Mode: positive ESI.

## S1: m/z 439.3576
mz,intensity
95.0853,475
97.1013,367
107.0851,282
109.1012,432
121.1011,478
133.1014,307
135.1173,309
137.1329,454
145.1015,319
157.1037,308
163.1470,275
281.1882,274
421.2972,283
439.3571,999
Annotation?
Ion formula C30H47O2+; adduct and structure open. Likely class: Prenol lipids. (p = 1.00). It comes off at 1315 s.
Peaks:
95.0853: C7H11+
97.1013: C7H13+
107.0851: C8H11+
109.1012: C8H13+
121.1011: C9H13+
133.1014: C10H13+
135.1173: C10H15+
137.1329: C10H17+
145.1015: C11H13+
439.3571: precursor

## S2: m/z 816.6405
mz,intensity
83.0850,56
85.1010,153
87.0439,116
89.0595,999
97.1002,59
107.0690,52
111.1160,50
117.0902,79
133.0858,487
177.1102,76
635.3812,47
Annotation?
Ion C42H90NO13+, likely [M+NH4]+ of C42H86O13; structure open. Likely class: Organooxygen compounds. (p = 0.95). It comes off at 1338 s.
Peaks:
83.0850: C6H11+
85.1010: C6H13+
87.0439: C4H7O2+
89.0595: C4H9O2+
97.1002: C7H13+
111.1160: C8H15+
117.0902: C6H13O2+
133.0858: C6H13O3+
Ranked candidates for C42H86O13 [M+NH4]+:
CCCCCCCCCCCCCCCCCCOCCOCCOCCOCCOCCOCCOCCOCCOCCOCCOCCOCCO: 48%
CCCCCCCCC(CCCCCCCC)COCCOCCOCCOCCOCCOCCOCCOCCOCCOCCOCCOCCO: 3%
other: 49%

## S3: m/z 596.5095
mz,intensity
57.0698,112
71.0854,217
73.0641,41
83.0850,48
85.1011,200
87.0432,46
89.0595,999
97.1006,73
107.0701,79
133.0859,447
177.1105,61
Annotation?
Ion C32H70NO8+, likely [M+NH4]+ of C32H66O8; structure open. Likely class: Organooxygen compounds. (p = 0.96). It comes off at 1345 s.
Peaks:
57.0698: C4H9+
71.0854: C5H11+
73.0641: C4H9O+
83.0850: C6H11+
85.1011: C6H13+
87.0432: C4H7O2+
97.1006: C7H13+
107.0701: C4H11O3+
Ranked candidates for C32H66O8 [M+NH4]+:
CCCCCCCCCCCCCCCCCCOCCOCCOCCOCCOCCOCCOCCO: 51%
other: 49%

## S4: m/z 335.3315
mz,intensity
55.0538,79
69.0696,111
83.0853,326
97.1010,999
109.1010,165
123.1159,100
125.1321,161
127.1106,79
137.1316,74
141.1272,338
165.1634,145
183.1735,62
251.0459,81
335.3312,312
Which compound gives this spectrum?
Ion formula C23H43O+; adduct and structure open. (p = 0.91). It comes off at 1360 s.
Peaks:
55.0538: C4H7+
69.0696: C5H9+
83.0853: C6H11+
97.1010: C7H13+
109.1010: C8H13+
123.1159: C9H15+
125.1321: C9H17+
137.1316: C10H17+ loss of C13H26O
141.1272: C9H17O+ loss of C14H26
165.1634: C12H21+ loss of C11H22O
183.1735: C12H23O+ loss of C11H20
335.3312: precursor

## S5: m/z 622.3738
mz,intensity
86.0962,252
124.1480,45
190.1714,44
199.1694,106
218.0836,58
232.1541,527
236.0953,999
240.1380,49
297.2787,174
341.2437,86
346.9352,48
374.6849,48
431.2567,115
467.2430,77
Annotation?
Unknown. It comes off at 1379 s.

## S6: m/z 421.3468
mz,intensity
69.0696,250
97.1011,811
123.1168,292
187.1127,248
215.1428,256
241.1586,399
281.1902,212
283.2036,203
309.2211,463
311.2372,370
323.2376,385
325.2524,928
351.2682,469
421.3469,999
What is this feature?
Ion formula C30H45O+; adduct and structure open. (p = 0.93). It comes off at 1449 s.
Peaks:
69.0696: C5H9+
97.1011: C7H13+
123.1168: C9H15+
215.1428: C15H19O+
241.1586: C17H21O+ loss of C13H24
281.1902: C20H25O+ loss of C10H20
309.2211: C22H29O+ loss of C8H16
311.2372: C22H31O+ loss of C8H14
323.2376: C23H31O+ loss of C7H14
325.2524: C23H33O+ loss of C7H12
351.2682: C25H35O+ loss of C5H10
421.3469: precursor

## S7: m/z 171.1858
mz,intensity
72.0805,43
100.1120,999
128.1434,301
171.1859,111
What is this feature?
Ion formula C10H23N2+; adduct and structure open. (p = 1.00). It comes off at 1481 s.
Peaks:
72.0805: C4H10N+ loss of C6H13N
100.1120: C6H14N+ loss of C4H9N
128.1434: C8H18N+ loss of C2H5N
171.1859: precursor

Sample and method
Source given for the study: environmental samples
MS platform: Q Exactive
Preparation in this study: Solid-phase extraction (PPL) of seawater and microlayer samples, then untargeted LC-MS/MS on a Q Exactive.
Study design: Marine mesocosm experiment with a phytoplankton bloom, sampling dissolved organic matter, total organic matter, sea surface microlayer and filters over about six weeks. Runs are dated daily, so the design is a time course across sample types.
Material: filter
Extract: solid-phase extraction (PPL)
Setting: seaspray mesocosm
Data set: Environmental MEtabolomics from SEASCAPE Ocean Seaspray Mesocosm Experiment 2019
